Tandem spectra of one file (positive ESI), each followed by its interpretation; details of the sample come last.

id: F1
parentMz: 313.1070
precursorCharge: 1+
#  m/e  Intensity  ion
1  149.0597  999  C9H9O2+ loss of C9H8O3
2  313.1070  245  C18H17O5+ precursor
3  165.0546  128  C9H9O3+ loss of C9H8O2
4  295.0957  75  C18H15O4+ loss of H2O
END
Ion C18H17O5+, likely [M+H]+ of C18H16O5; structure open. (p = 0.72). Retention 3.0 min.

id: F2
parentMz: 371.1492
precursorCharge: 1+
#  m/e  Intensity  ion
1  123.0440  999  C7H7O2+
2  205.0856  491  C12H13O3+ loss of C9H10O3
3  121.0647  315  C8H9O+
4  149.0597  291  C9H9O2+
5  175.0747  91  C11H11O2+ loss of C10H12O4
6  371.1443  82
7  157.0648  80  C11H9O+
8  187.0749  66  C12H11O2+ loss of C9H12O4
9  86.0967  46
10  129.0704  37
11  159.0806  36
12  104.9308  31
13  242.3001  30
END
Ion formula probably C21H23O6+. (p = 0.70). Retention 3.0 min.

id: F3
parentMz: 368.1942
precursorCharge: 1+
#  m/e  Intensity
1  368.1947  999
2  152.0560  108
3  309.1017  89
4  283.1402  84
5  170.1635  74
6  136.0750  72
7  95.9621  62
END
No annotation. Retention 2.9 min.

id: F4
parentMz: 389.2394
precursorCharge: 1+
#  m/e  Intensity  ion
1  86.0965  999  C5H12N+
2  173.1282  822  C8H17N2O2+
3  189.1231  485  C8H17N2O3+
4  201.1232  416  C9H17N2O3+ loss of C8H16N2O3
5  87.0554  73  C3H7N2O+
6  60.0449  71  C2H6NO+
7  314.2076  46  C15H28N3O4+ loss of C2H5NO2
END
Ion C17H33N4O6+, likely [M+H]+ of C17H32N4O6; structure open. Class: Polypeptides. (p = 0.98). Retention 2.6 min.
Ranked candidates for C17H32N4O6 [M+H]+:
CC(C)CC(NC(=O)C(N)CO)C(=O)NC(CC(C)C)C(=O)NCC(=O)O (in silico) (0.12)
CCC(C)C(NC(=O)C(N)CO)C(=O)NC(CC(C)C)C(=O)NCC(=O)O (in silico) (0.03)
none of these (0.85)

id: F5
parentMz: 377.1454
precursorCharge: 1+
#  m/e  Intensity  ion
1  243.0875  999  C12H11N4O2+ from *n1c2nc(=O)[nH]c(=O)c-2nc2cc(C)c(C)cc21
2  377.1454  932  C17H21N4O6+ precursor
3  69.0338  123  C4H5O+
4  172.0867  84  C10H10N3+
5  57.0340  79  C3H5O+
6  99.0439  76  C5H7O2+
7  216.0771  58  C11H10N3O2+ loss of C6H11NO4
8  359.1366  54
9  71.0494  42  C4H7O+
10  81.0335  37  C5H5O+
11  61.0288  34  C2H5O2+
12  200.0820  31  C11H10N3O+ loss of C6H11NO5
END
Putatively Riboflavin (C17H20N4O6, [M+H]+): Cc1cc2nc3c(=O)[nH]c(=O)nc-3n(CC(O)C(O)C(O)CO)c2cc1C. Compound class: Pteridines and derivatives. Retention 2.5 min.

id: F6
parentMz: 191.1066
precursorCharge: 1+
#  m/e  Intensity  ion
1  163.1116  999  C11H15O+ loss of CO
2  191.1062  549  C12H15O2+ precursor
3  131.0854  484  C10H11+ loss of C2H4O2
4  145.1010  395
5  149.0959  310  C10H13O+ loss of C2H2O
6  135.1166  308
7  173.0962  159  C12H13O+ loss of H2O
8  93.0698  137  C7H9+ loss of C5H6O2
9  107.0855  131  C8H11+ loss of C4H4O2
10  67.0546  116  C5H7+ loss of C7H8O2
11  119.0854  115  C9H11+ loss of C3H4O2
12  79.0542  110  C6H7+ loss of C6H8O2
13  121.1011  104
14  91.0541  104  C7H7+ loss of C5H8O2
15  147.0801  100  C10H11O+ loss of C2H4O
16  117.0698  67  C9H9+ loss of C3H6O2
17  81.0700  54  C6H9+ loss of C6H6O2
18  105.0697  50  C8H9+ loss of C4H6O2
19  129.0692  49  C10H9+ loss of C2H6O2
20  107.0494  37
END
The ion is C12H15O2+. May be an in-source fragment. (p = 1.00). Retention 2.7 min.

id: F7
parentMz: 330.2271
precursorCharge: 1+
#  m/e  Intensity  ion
1  116.1068  999  C6H14NO+
2  330.2269  423  C17H32NO5+ precursor
3  123.1166  271  C9H15+
4  81.0699  92  C6H9+
5  72.0811  87  C4H10N+
6  86.0965  78  C5H12N+
7  76.0757  68  C3H10NO+
8  84.0808  66  C5H10N+
9  171.1490  60
10  115.0386  57  C5H7O3+
11  142.1227  51  C8H16NO+ loss of C9H16O4
12  320.9678  38
13  123.0441  35
END
Ion C17H32NO5+, likely [M+H]+ of C17H31NO5; structure open. Class: Fatty Acyls. (p = 0.96). Retention 2.6 min.
Ranked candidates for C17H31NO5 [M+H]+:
COCCN1C(C)(C)CC(OC(=O)CCCC(=O)O)CC1(C)C (in silico) (0.09)
COCCN1C(C)(C)CC(OC(=O)CCC(=O)OC)CC1(C)C (in silico) (0.06)
none of these (0.85)

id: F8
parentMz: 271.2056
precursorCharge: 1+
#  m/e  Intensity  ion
1  271.2055  999  C19H27O+ precursor
2  253.1948  439  C19H25+ loss of H2O
3  95.0855  223  C7H11+ loss of C12H16O
4  213.1633  105  C16H21+ loss of C3H6O
5  131.0854  95  C10H11+ loss of C9H16O
6  121.1013  94
7  143.0855  93  C11H11+ loss of C8H16O
8  157.1013  92  C12H13+ loss of C7H14O
9  211.1480  84  C16H19+ loss of C3H8O
10  119.0855  79  C9H11+ loss of C10H16O
11  107.0854  77  C8H11+ loss of C11H16O
12  81.0700  74  C6H9+ loss of C13H18O
13  117.0700  71  C9H9+ loss of C10H18O
14  183.1175  69  C14H15+ loss of C5H12O
15  159.1169  69  C12H15+ loss of C7H12O
16  225.1644  65  C17H21+ loss of C2H6O
17  243.2103  63  C18H27+ loss of CO
18  197.1326  61  C15H17+ loss of C4H10O
19  93.0698  56  C7H9+ loss of C12H18O
20  147.1164  53
21  105.0699  48  C8H9+ loss of C11H18O
22  145.1005  46
23  173.1317  46  C13H17+ loss of C6H10O
24  133.1012  45
25  171.1163  39  C13H15+ loss of C6H12O
26  161.1323  37  C12H17+ loss of C7H10O
27  201.1270  36  C14H17O+ loss of C5H10
28  215.1788  36  C16H23+ loss of C3H4O
END
The ion is C19H27O+. (p = 1.00). Retention 3.0 min.

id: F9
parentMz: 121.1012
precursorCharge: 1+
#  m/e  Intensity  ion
1  121.1010  999
2  93.0698  882  C7H9+ loss of C2H4
3  79.0543  814  C6H7+ loss of C3H6
4  67.0545  401  C5H7+ loss of C4H6
5  55.0547  52  C4H7+ loss of C5H6
6  91.0541  51  C7H7+ loss of C2H6
7  95.0490  41
END
The ion is C9H13+. (p = 1.00). Retention 2.7 min.

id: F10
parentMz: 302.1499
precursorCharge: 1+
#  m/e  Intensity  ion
1  159.0915  999  C10H11N2+ loss of C6H9NO3
2  285.1236  401  C16H17N2O3+ loss of NH3
3  70.0655  320  C4H8N+
4  170.0596  230  C11H8NO+ loss of C5H12N2O2
5  132.0804  189  C9H10N+ loss of C7H10N2O3
6  116.0705  174  C5H10NO2+ loss of C11H10N2O
7  130.0648  169  C9H8N+ loss of C7H12N2O3
8  150.0633  160
9  144.0807  151  C10H10N+ loss of C6H10N2O3
10  114.0547  126  C5H8NO2+ loss of C11H12N2O
11  172.0753  98  C11H10NO+ loss of C5H10N2O2
12  143.1171  88  C7H15N2O+ loss of C9H5NO2
13  86.0964  86  C5H12N+
14  149.0599  75  C9H9O2+ loss of C7H11N3O
15  302.1508  75  C16H20N3O3+ precursor
16  95.1112  66
17  267.1021  63
18  73.0721  46
19  70.9873  44
END
trp-pro, NC(Cc1c[nH]c2ccccc12)C(=O)N1CCCC1C(=O)O or a close isomer (C16H19N3O3, [M+H]+). Class: Carboxylic acids and derivatives. (p = 0.92). Retention 2.6 min.
Ranked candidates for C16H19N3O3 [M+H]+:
trp-pro, NC(Cc1c[nH]c2ccccc12)C(=O)N1CCCC1C(=O)O (0.92)
none of these (0.08)

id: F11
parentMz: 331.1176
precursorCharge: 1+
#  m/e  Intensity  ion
1  149.0596  999  C9H9O2+ loss of C9H10O4
2  123.0439  153  C7H7O2+
3  313.1071  134  C18H17O5+ loss of H2O
4  295.0961  111  C18H15O4+ loss of 2 H2O
5  165.0544  104  C9H9O3+ loss of C9H10O3
6  161.0594  54  C10H9O2+ loss of C8H10O4
END
Ion C18H19O6+, likely [M+H]+ of C18H18O6; structure open. Class: Furanoid lignans. (p = 0.99). Retention 3.0 min.
Ranked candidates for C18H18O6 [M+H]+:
3,4-bis[(3,4-dihydroxyphenyl)methyl]oxolan-2-one, O=C1OCC(Cc2ccc(O)c(O)c2)C1Cc1ccc(O)c(O)c1 (0.13)
O=C1OCC(Cc2cc(O)cc(O)c2)C1Cc1cc(O)cc(O)c1 (in silico) (0.06)
none of these (0.81)

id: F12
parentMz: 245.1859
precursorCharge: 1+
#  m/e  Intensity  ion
1  72.0811  999  C4H10N+ loss of C8H15NO3
2  146.1176  702  C7H16NO2+ loss of C5H9NO
3  86.0965  651  C5H12N+ loss of C7H13NO3
4  245.1879  160  C12H25N2O3+ precursor
5  185.1649  60  C10H21N2O+ loss of C2H4O2
6  203.9504  60
7  180.8116  54
8  55.0547  50  C4H7+ loss of C8H18N2O3
9  163.1572  49
END
Ion C12H25N2O3+, likely [M+H]+ of C12H24N2O3; structure open. Class: Carboxylic acids and derivatives. (p = 0.99). Retention 2.7 min.

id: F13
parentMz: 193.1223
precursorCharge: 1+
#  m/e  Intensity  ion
1  133.1010  999
2  193.1224  205  C12H17O2+ precursor
3  105.0698  201  C8H9+ loss of C4H8O2
4  147.1166  184
5  161.0597  128
6  91.0541  88  C7H7+ loss of C5H10O2
7  175.1117  75  C12H15O+ loss of H2O
8  133.0651  70  C9H9O+ loss of C3H8O
9  131.0853  57  C10H11+ loss of C2H6O2
10  119.0857  57  C9H11+ loss of C3H6O2
END
The ion is C12H17O2+. (p = 1.00). Retention 2.7 min.

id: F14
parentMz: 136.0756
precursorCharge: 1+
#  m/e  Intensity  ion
1  136.0756  999  C8H10NO+ precursor
2  91.0544  201  C7H7+ loss of CH3NO
3  108.0805  98  C7H10N+ loss of CO
4  119.0490  85  C8H7O+ loss of NH3
5  93.0699  75  C7H9+ loss of HNCO
6  95.0493  55  C6H7O+ loss of C2H3N
7  126.0546  44
8  80.0578  26
9  68.0973  24
10  67.0635  23
11  65.0393  22  C5H5+ loss of C3H5NO
END
The ion is C8H10NO+. (p = 1.00). Retention 2.9 min.

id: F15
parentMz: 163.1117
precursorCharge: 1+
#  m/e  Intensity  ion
1  163.1116  999  C11H15O+ precursor
2  135.1167  398
3  119.0854  329  C9H11+ loss of C2H4O
4  93.0697  281  C7H9+ loss of C4H6O
5  107.0854  224  C8H11+ loss of C3H4O
6  79.0543  204  C6H7+ loss of C5H8O
7  145.1010  158
8  139.9821  68
9  91.0541  65  C7H7+ loss of C4H8O
10  81.0699  57  C6H9+ loss of C5H6O
11  117.0697  57  C9H9+ loss of C2H6O
12  121.1009  51
13  105.0698  45  C8H9+ loss of C3H6O
14  67.0544  43  C5H7+ loss of C6H8O
15  107.0489  37  C7H7O+ loss of C4H8
16  116.9659  37
17  135.0804  31  C9H11O+ loss of C2H4
18  135.0435  28
19  80.9450  27
20  95.0492  18  C6H7O+ loss of C5H8
21  140.0295  18
22  121.0646  16
23  55.0544  13
END
The ion is C11H15O+. (p = 1.00). Retention 2.7 min.

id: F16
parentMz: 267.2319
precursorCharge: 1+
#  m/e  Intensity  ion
1  135.1167  999
2  267.2318  920  C17H31O2+ precursor
3  149.1326  533  C11H17+ loss of C6H14O2
4  121.1011  484
5  249.2213  475  C17H29O+ loss of H2O
6  95.0856  432  C7H11+ loss of C10H20O2
7  67.0546  331  C5H7+
8  81.0700  328  C6H9+ loss of C11H22O2
9  109.1012  277  C8H13+ loss of C9H18O2
10  231.2111  269  C17H27+ loss of 2 H2O
11  93.0699  235  C7H9+ loss of C10H22O2
12  107.0855  232  C8H11+ loss of C9H20O2
13  79.0543  97  C6H7+ loss of C11H24O2
14  83.0855  89  C6H11+ loss of C11H20O2
15  123.1166  67  C9H15+ loss of C8H16O2
16  69.0701  61  C5H9+ loss of C12H22O2
17  133.1013  39
18  189.1641  38
19  161.1319  36
20  120.0802  34
21  97.1012  33
22  175.1479  32
END
The ion is C17H31O2+. (p = 1.00). Retention 3.0 min.

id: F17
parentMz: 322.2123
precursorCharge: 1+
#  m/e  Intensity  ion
1  322.2123  999  C17H28N3O3+ precursor
2  237.1596  656  C13H21N2O2+ loss of C4H7NO
3  98.0600  508  C5H8NO+
4  152.1069  427  C9H14NO+ loss of C8H14N2O2
5  124.0756  55  C7H10NO+ loss of C10H18N2O2
6  258.1202  29
7  129.1019  27  C6H13N2O+ loss of C11H15NO2
8  86.0964  24
END
Ion C17H28N3O3+, likely [M+H]+ of C17H27N3O3; structure open. (p = 0.73). Retention 2.5 min.

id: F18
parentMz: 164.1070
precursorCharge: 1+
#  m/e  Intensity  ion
1  164.1068  999  C10H14NO+ precursor
2  86.0601  433  C4H8NO+ loss of C6H6
3  136.0757  394  C8H10NO+ loss of C2H4
4  79.0542  158  C6H7+ loss of C4H7NO
5  113.9636  138
6  136.1121  111  C9H14N+ loss of CO
7  69.0338  87  C4H5O+ loss of C6H9N
8  96.0807  82  C6H10N+ loss of C4H4O
9  100.0242  82
10  131.9742  74
11  98.0601  61  C5H8NO+ loss of C5H6
12  72.9375  55
13  121.1006  53
14  146.0973  51  C10H12N+ loss of H2O
15  95.0489  50  C6H7O+ loss of C4H7N
16  94.0652  48  C6H8N+ loss of C4H6O
17  121.0658  46
18  108.0804  43  C7H10N+ loss of C3H4O
END
Ion formula probably C10H14NO+. (p = 0.89). Retention 2.9 min.

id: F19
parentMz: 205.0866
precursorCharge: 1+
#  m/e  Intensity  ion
1  175.0751  999  C11H11O2+ loss of CH2O
2  205.0858  854  C12H13O3+ precursor
3  187.0757  378  C12H11O2+ loss of H2O
4  164.0399  310
5  159.0802  202  C11H11O+ loss of CH2O2
6  153.0929  187
7  157.0649  183  C11H9O+ loss of CH4O2
8  129.0694  179  C10H9+ loss of C2H4O3
9  131.0853  160  C10H11+ loss of C2H2O3
10  141.0697  159  C11H9+ loss of CH2O2 + H2O
11  161.0595  142  C10H9O2+ loss of C2H4O
12  162.0984  135
13  160.0517  121  C10H8O2+•
14  147.0802  97  C10H11O+ loss of C2H2O2
15  169.0650  93  C12H9O+ loss of 2 H2O
16  177.0912  83  C11H13O2+ loss of CO
17  105.0699  68  C8H9+ loss of C4H4O3
18  113.9636  67
19  188.0699  56
20  146.0602  52
21  115.0545  40
22  174.0661  38
END
The ion is C12H13O3+. (p = 1.00). Retention 3.0 min.

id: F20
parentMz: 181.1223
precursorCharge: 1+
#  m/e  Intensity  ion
1  163.1115  999  C11H15O+ loss of H2O
2  181.1217  436  C11H17O2+ precursor
3  125.0596  356  C7H9O2+ loss of C4H8
4  57.0703  111  C4H9+ loss of C7H8O2
5  83.0493  99  C5H7O+ loss of C6H10O
6  121.1013  72
7  145.1007  70
8  93.0698  60  C7H9+ loss of C4H8O2
9  135.0797  56  C9H11O+ loss of C2H6O
10  97.0647  53  C6H9O+ loss of C5H8O
11  95.0488  51  C6H7O+ loss of C5H10O
12  116.9721  46
13  135.1163  46
14  163.0879  42
15  150.8170  38
16  135.0665  32
17  91.0541  30
END
Ion C11H17O2+, likely [M+H]+ of C11H16O2; structure open. (p = 0.93). Retention 2.6 min.
Ranked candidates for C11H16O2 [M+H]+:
3-methyl-1-(7-oxabicyclo[2.2.1]heptan-2-yl)but-2-en-1-one, CC(C)=CC(=O)C1CC2CCC1O2 (0.09)
2,2-dimethyl-5,6,7,8-tetrahydro-3H-chromen-4-one, CC1(C)CC(=O)C2=C(CCCC2)O1 (0.06)
CC(C)=CC(=O)CC1CCCC1=O (in silico) (0.03)
none of these (0.82)

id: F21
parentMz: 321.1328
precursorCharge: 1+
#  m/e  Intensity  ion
1  257.1172  999  C16H17O3+ loss of CH2O2 + H2O
2  303.1229  873  C17H19O5+ loss of H2O
3  239.1066  272  C16H15O2+ loss of CH6O4
4  229.1220  181  C15H17O2+ loss of C2H4O4
5  86.0965  158
6  211.1117  151  C15H15O+ loss of C2H6O5
7  275.1263  128
8  213.1272  98  C15H17O+ loss of C2H4O5
9  321.1295  96  C17H21O6+ precursor
10  183.1165  86  C14H15+ loss of C3H6O6
11  187.1112  76  C13H15O+ loss of C4H6O5
12  201.1277  67  C14H17O+ loss of C3H4O5
13  227.1069  61  C15H15O2+ loss of C2H6O4
14  185.1315  60  C14H17+ loss of C3H4O6
15  224.0241  54
16  181.1007  53  C14H13+ loss of C3H8O6
17  70.0651  44
18  165.8271  44
19  143.0861  43  C11H11+ loss of C6H10O6
END
Formula C17H20O6 ([M+H]+), rings plus double bonds: 8. No structure assigned. Retention 2.5 min.

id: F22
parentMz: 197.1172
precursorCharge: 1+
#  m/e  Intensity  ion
1  179.1065  999  C11H15O2+ loss of H2O
2  197.1170  856  C11H17O3+ precursor
3  135.1167  588
4  107.0854  396  C8H11+ loss of C3H6O3
5  133.1011  339
6  161.0961  307  C11H13O+ loss of 2 H2O
7  93.0700  120  C7H9+ loss of C4H8O3
8  105.0696  56  C8H9+ loss of C3H8O3
9  151.1117  53  C10H15O+ loss of CH2O2
10  121.0647  51  C8H9O+ loss of C3H8O2
11  119.0856  38  C9H11+ loss of C2H6O3
12  95.0490  37  C6H7O+ loss of C5H10O2
13  137.0959  36  C9H13O+ loss of C2H4O2
14  91.0541  36  C7H7+ loss of C4H10O3
15  109.0647  33  C7H9O+ loss of C4H8O2
END
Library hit: Loliolide; C11H16O3; [M+H]+; CC1(C)CC(O)CC2(C)OC(=O)C=C12. Belongs to Organoheterocyclic compounds / Benzofurans. Retention 3.0 min.

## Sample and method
Source given for the study: environmental samples
Instrument: Q Exactive
Preparation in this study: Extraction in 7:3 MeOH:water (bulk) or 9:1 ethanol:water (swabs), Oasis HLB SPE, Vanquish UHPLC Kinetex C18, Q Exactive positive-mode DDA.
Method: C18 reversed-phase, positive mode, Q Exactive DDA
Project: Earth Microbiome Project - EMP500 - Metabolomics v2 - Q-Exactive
